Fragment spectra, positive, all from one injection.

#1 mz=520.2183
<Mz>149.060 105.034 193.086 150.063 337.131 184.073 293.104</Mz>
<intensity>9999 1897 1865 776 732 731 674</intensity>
<assignment>"C9H9O2+" "C7H5O+" "C11H13O3+" "" "" "" ""</assignment>
Call: Ion C26H34NO10+, likely [M+NH4]+ of C26H30O10; structure open. Observed at 291 s.
Possible structures for C26H30O10 [M+NH4]+ (probability): 0.23 O=C(CCC(=O)OCCOCCOC(=O)c1ccccc1)OCCOCCOC(=O)c1ccccc1 (in silico); 0.77 other

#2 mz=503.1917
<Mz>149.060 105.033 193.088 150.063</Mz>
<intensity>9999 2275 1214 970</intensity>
<assignment>"C9H9O2+" "C7H5O+" "" ""</assignment>
Call: Ion C26H31O10+, likely [M+H]+ of C26H30O10; structure open. Observed at 291 s.
Possible structures for C26H30O10 [M+H]+ (probability): 0.22 O=C(CCC(=O)OCCOCCOC(=O)c1ccccc1)OCCOCCOC(=O)c1ccccc1 (in silico); 0.78 other

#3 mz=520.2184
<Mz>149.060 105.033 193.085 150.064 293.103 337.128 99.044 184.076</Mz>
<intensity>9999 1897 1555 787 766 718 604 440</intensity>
<assignment>"C9H9O2+" "C7H5O+" "C11H13O3+" "" "C15H17O6+" "C17H21O7+" "C5H7O2+" "C12H10NO+"</assignment>
Call: Ion C26H34NO10+, likely [M+NH4]+ of C26H30O10; structure open. Observed at 292 s.
Possible structures for C26H30O10 [M+NH4]+ (probability): 0.23 O=C(CCC(=O)OCCOCCOC(=O)c1ccccc1)OCCOCCOC(=O)c1ccccc1 (in silico); 0.77 other

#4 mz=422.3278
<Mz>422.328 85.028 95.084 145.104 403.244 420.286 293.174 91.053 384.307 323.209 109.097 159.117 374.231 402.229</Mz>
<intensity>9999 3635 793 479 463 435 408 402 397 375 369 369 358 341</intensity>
<assignment>"C25H44NO4+ (precursor)" "C4H5O2+" "" "" "" "" "C17H25O4+" "" "" "C18H29NO4+•" "" "C12H15+" "" ""</assignment>
Call: The ion is C25H44NO4+. Observed at 293 s.

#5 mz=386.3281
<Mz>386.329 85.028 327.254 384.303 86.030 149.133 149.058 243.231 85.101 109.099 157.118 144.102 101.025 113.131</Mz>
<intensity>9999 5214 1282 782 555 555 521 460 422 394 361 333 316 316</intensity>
<assignment>"C22H44NO4+ (precursor)" "C4H5O2+" "C19H35O4+" "" "" "C11H17+" "" "C15H31O2+" "C6H13+" "" "" "C7H14NO2+" "" ""</assignment>
Call: Level 3: CAR 15:0 | C22H43NO4 | [M+H]+. Observed at 294 s.

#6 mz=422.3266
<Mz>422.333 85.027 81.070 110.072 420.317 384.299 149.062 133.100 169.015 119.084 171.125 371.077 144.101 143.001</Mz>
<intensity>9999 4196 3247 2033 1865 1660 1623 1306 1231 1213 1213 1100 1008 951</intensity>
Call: Unassigned. Observed at 294 s.

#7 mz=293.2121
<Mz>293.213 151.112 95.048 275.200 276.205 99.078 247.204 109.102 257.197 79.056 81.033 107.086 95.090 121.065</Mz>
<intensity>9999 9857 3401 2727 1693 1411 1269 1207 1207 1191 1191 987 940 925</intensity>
<assignment>"C18H29O3+ (precursor)" "C10H15O+" "C6H7O+" "C18H27O2+" "" "" "" "C8H13+" "" "" "C5H5O+" "C8H11+" "" "C8H9O+"</assignment>
Call: The ion is C18H29O3+. Observed at 294 s.
Possible structures for C18H28O3 [M+H]+ (probability): 0.14 Mueggelone, CCC=CCC1OC1C=CC1CCCCCCCC(=O)O1; 0.86 other

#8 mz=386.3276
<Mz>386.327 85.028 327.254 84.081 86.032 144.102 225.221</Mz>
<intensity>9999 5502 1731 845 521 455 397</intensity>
<assignment>"C22H44NO4+ (precursor)" "C4H5O2+" "C19H35O4+" "C5H10N+" "" "C7H14NO2+" "C15H29O+"</assignment>
Call: Lipid: CAR 15:0 (C22H43NO4, [M+H]+). Observed at 294 s.

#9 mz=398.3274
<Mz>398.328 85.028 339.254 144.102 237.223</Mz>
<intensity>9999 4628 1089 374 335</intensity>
<assignment>"C23H44NO4+ (precursor)" "C4H5O2+" "C20H35O4+" "C7H14NO2+" ""</assignment>
Call: Ion C23H44NO4+, likely [M]+ of C23H44NO4; structure open. Observed at 296 s.

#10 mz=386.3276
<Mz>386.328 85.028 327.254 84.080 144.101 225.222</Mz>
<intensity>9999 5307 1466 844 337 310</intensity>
<assignment>"C22H44NO4+ (precursor)" "C4H5O2+" "C19H35O4+" "C5H10N+" "C7H14NO2+" "C15H29O+"</assignment>
Call: acylcarnitine; CAR 15:0; C22H43NO4; [M+H]+. Observed at 296 s.

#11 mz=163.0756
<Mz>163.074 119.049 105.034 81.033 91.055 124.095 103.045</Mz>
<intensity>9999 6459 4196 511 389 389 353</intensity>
<assignment>"C10H11O2+ (precursor)" "C8H7O+" "C7H5O+" "C5H5O+" "C7H7+" "" ""</assignment>
Call: The ion is C10H11O2+. Observed at 303 s.

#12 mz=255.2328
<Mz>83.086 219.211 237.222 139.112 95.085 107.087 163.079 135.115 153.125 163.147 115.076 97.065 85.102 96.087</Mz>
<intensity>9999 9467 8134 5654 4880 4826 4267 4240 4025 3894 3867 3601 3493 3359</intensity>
<assignment>"C6H11+" "C16H27+" "C16H29O+" "C9H15O+" "C7H11+" "" "" "" "" "" "C6H11O2+" "C6H9O+" "C6H13+" ""</assignment>
Call: The ion is C16H31O2+. Observed at 304 s.

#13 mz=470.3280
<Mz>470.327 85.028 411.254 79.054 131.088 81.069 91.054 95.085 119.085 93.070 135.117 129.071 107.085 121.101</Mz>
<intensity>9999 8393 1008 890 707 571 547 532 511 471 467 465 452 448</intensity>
<assignment>"C29H44NO4+ (precursor)" "C4H5O2+" "C26H35O4+" "C6H7+" "" "C6H9+" "C7H7+" "" "C9H11+" "C7H9+" "C10H15+" "C10H9+" "C8H11+" "C9H13+"</assignment>
Call: The ion is C29H44NO4+. Likely class: Fatty Acyls. Observed at 308 s.

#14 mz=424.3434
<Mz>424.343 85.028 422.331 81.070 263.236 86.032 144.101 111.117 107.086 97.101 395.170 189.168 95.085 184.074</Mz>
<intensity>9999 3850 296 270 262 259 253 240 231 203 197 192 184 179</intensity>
<assignment>"C25H46NO4+ (precursor)" "C4H5O2+" "" "C6H9+" "C18H31O+" "" "C7H14NO2+" "C8H15+" "C8H11+" "C7H13+" "" "" "C7H11+" ""</assignment>
Call: Fragments are those of a acylcarnitine. Mass fits CAR 18:2, C25H45NO4, as [M+H]+. Observed at 309 s.

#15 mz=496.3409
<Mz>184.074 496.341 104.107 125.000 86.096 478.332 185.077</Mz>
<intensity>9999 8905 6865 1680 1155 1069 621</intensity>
<assignment>"C5H15NO4P+" "C24H51NO7P+ (precursor)" "C5H14NO+" "C2H6O4P+" "C5H12N+" "" ""</assignment>
Call: Level 3: LPC 16:0 | C24H50NO7P | [M+H]+. Observed at 310 s.

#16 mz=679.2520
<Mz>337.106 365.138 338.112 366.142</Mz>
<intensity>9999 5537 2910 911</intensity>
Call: No confident match or formula. Observed at 319 s.

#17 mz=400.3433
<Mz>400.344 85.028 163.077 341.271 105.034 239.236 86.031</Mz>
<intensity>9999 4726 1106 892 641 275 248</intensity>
<assignment>"C23H46NO4+ (precursor)" "C4H5O2+" "" "" "C7H5O+" "C16H31O+" ""</assignment>
Call: The ion is C23H46NO4+. Observed at 322 s.

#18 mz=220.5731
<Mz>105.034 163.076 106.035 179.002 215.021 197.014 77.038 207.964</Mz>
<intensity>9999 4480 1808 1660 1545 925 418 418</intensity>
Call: No confident match or formula. Observed at 329 s.

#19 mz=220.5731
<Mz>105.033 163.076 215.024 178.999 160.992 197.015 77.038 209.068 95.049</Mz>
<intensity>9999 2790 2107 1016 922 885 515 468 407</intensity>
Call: Not annotated. Observed at 331 s.

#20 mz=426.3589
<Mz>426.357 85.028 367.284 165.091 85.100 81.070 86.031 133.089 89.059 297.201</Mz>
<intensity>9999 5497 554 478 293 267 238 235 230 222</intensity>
<assignment>"C25H48NO4+ (precursor)" "C4H5O2+" "C22H39O4+" "C10H13O2+" "C6H13+" "C6H9+" "" "" "" ""</assignment>
Call: Lipid: CAR 18:1 (C25H47NO4, [M+H]+). Double-bond position and branching are not determined. Observed at 331 s.

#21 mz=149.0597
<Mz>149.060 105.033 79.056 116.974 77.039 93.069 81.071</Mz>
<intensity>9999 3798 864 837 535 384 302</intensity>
<assignment>"C9H9O2+ (precursor)" "C7H5O+" "" "" "C6H5+" "" ""</assignment>
Call: Ion C9H9O2+, likely [M+H]+ of C9H8O2; structure open. Observed at 331 s.
Possible structures for C9H8O2 [M+H]+ (probability): 0.33 Cinnamic acid, O=C(O)C=Cc1ccccc1; 0.04 Vinyl benzoate, C=COC(=O)c1ccccc1; 0.63 other

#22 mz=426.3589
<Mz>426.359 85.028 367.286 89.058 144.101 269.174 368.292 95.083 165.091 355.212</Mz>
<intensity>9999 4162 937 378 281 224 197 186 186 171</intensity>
<assignment>"C25H48NO4+ (precursor)" "C4H5O2+" "C22H39O4+" "" "C7H14NO2+" "C15H25O4+" "" "" "C10H13O2+" ""</assignment>
Call: CAR 18:1, C25H47NO4, [M+H]+; acylcarnitine by its class-specific fragments. Observed at 331 s.

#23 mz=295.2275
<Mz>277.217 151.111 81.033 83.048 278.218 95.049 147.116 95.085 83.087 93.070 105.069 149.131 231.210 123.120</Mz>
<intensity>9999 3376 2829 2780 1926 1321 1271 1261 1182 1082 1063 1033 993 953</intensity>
<assignment>"C18H29O2+" "C10H15O+" "C5H5O+" "" "" "C6H7O+" "C11H15+" "C7H11+" "C6H11+" "C7H9+" "" "" "C17H27+" ""</assignment>
Call: The ion is C18H31O3+. Observed at 332 s.

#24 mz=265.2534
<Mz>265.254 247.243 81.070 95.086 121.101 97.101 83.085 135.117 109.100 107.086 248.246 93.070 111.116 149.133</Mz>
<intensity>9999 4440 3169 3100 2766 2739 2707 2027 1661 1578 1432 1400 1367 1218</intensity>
<assignment>"C18H33O+ (precursor)" "C18H31+" "C6H9+" "C7H11+" "C9H13+" "C7H13+" "C6H11+" "C10H15+" "" "C8H11+" "" "C7H9+" "C8H15+" "C11H17+"</assignment>
Call: The ion is C18H33O+. Likely class: Fatty Acyls. May be an in-source fragment. Observed at 350 s.

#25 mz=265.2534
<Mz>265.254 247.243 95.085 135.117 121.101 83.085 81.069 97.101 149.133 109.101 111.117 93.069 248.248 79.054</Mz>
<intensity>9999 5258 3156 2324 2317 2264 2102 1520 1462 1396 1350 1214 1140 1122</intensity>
<assignment>"C18H33O+ (precursor)" "C18H31+" "C7H11+" "C10H15+" "C9H13+" "C6H11+" "C6H9+" "C7H13+" "C11H17+" "C8H13+" "C8H15+" "" "" "C6H7+"</assignment>
Call: The ion is C18H33O+. Observed at 351 s.

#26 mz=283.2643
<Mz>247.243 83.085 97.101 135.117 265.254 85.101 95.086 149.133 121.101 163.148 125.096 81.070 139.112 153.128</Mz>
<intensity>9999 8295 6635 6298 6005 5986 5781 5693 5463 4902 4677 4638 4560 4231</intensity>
<assignment>"C18H31+" "C6H11+" "C7H13+" "C10H15+" "" "C6H13+" "C7H11+" "C11H17+" "C9H13+" "" "C8H13O+" "C6H9+" "C9H15O+" "C10H17O+"</assignment>
Call: The ion is C18H35O2+. Observed at 352 s.

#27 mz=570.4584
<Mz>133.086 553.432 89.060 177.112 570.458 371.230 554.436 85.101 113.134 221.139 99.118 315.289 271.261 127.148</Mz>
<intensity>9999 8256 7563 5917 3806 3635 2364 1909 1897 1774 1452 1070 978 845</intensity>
<assignment>"C6H13O3+" "C29H61O9+" "C4H9O2+" "C8H17O4+" "C29H64NO9+ (precursor)" "" "" "C6H13+" "" "C10H21O5+" "" "" "" "C9H19+"</assignment>
Call: Ion C29H64NO9+, likely [M+NH4]+ of C29H60O9; structure open. Observed at 355 s.
Possible structures for C29H60O9 [M+NH4]+ (probability): 0.33 CCCCCCCCCCCCCOCCOCCOCCOCCOCCOCCOCCOCCO; 0.07 CC(C)CCCCCCCCCCOCCOCCOCCOCCOCCOCCOCCOCCO; 0.60 other

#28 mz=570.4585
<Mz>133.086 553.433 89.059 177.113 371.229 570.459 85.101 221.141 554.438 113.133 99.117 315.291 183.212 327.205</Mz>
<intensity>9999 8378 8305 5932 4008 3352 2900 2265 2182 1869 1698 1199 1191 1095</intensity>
<assignment>"C6H13O3+" "C29H61O9+" "C4H9O2+" "C8H17O4+" "C16H35O9+" "C29H64NO9+ (precursor)" "C6H13+" "C13H19NO2+•" "" "C8H17+" "C7H15+" "" "C13H27+" ""</assignment>
Call: The ion is C29H64NO9+. Observed at 357 s.

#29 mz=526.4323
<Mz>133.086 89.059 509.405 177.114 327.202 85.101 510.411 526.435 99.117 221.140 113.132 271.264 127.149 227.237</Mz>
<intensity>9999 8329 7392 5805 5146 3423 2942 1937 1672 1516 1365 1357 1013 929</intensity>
<assignment>"" "" "C27H57O8+" "" "C14H31O8+" "C6H13+" "" "C27H60NO8+ (precursor)" "C7H15+" "" "C8H17+" "C17H35O2+" "C9H19+" "C15H31O+"</assignment>
Call: Ion C27H60NO8+, likely [M+NH4]+ of C27H56O8; structure open. Likely class: Organooxygen compounds. Observed at 358 s.
Possible structures for C27H56O8 [M+NH4]+ (probability): 0.23 CCCCCCCCCCCCCOCCOCCOCCOCCOCCOCCOCCO; 0.16 CC(C)CCCCCCCCCCOCCOCCOCCOCCOCCOCCOCCO; 0.61 other

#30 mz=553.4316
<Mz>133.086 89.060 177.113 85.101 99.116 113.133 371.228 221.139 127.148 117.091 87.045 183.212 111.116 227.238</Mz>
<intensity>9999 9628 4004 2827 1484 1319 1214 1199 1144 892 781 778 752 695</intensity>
<assignment>"C6H13O3+" "C4H9O2+" "C8H17O4+" "C6H13+" "C7H15+" "C8H17+" "C16H35O9+" "C10H21O5+" "C9H19+" "C6H13O2+" "C4H7O2+" "" "C8H15+" "C15H31O+"</assignment>
Call: Ion C29H61O9+, likely [M+H]+ of C29H60O9; structure open. Observed at 359 s.
Possible structures for C29H60O9 [M+H]+ (probability): 0.36 CCCCCCCCCCCCCOCCOCCOCCOCCOCCOCCOCCOCCO; 0.05 CC(C)CCCCCCCCCCOCCOCCOCCOCCOCCOCCOCCOCCO; 0.59 other

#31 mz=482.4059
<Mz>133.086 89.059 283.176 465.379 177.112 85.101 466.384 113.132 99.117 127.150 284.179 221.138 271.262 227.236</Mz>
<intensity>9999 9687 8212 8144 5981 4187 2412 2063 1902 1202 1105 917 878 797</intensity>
<assignment>"" "" "C12H27O7+" "C25H53O7+" "" "C6H13+" "" "C8H17+" "C7H15+" "" "" "" "" ""</assignment>
Call: Ion C25H56NO7+, likely [M+NH4]+ of C25H52O7; structure open. Observed at 361 s.
Possible structures for C25H52O7 [M+NH4]+ (probability): 0.30 CCCCCCCCCCCCCOCCOCCOCCOCCOCCOCCO; 0.09 CC(C)CCCCCCCCCCOCCOCCOCCOCCOCCOCCO; 0.61 other

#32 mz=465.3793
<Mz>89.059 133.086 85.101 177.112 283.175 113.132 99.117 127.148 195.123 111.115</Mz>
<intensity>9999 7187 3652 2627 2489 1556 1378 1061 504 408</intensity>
<assignment>"" "" "C6H13+" "" "C12H27O7+" "C8H17+" "C7H15+" "C9H19+" "C8H19O5+" ""</assignment>
Call: Ion C25H53O7+, likely [M+H]+ of C25H52O7; structure open. Observed at 361 s.
Possible structures for C25H52O7 [M+H]+ (probability): 0.30 CCCCCCCCCCCCCOCCOCCOCCOCCOCCOCCO; 0.05 CC(C)CCCCCCCCCCOCCOCCOCCOCCOCCOCCO; 0.65 other

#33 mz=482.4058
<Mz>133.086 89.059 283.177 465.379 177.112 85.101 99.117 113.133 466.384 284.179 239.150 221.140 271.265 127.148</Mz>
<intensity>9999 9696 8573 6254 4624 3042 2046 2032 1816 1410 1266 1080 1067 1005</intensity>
<assignment>"" "" "" "C25H53O7+" "" "C6H13+" "C7H15+" "C8H17+" "" "" "C10H23O6+" "" "" "C9H19+"</assignment>
Call: Ion C25H56NO7+, likely [M+NH4]+ of C25H52O7; structure open. Likely class: Organooxygen compounds. Observed at 362 s.
Possible structures for C25H52O7 [M+NH4]+ (probability): 0.30 CCCCCCCCCCCCCOCCOCCOCCOCCOCCOCCO; 0.12 CC(C)CCCCCCCCCCOCCOCCOCCOCCOCCOCCO; 0.58 other

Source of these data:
Species: Homo sapiens
MS platform: maXis
Sample metadata: material: stool; clinical group: rotavirus vaccine non-responder; extract: ethanol extraction; recent antibiotic use: <6 months
Data set: CMI - UVA Fecal Metabolomics 10.11.2018
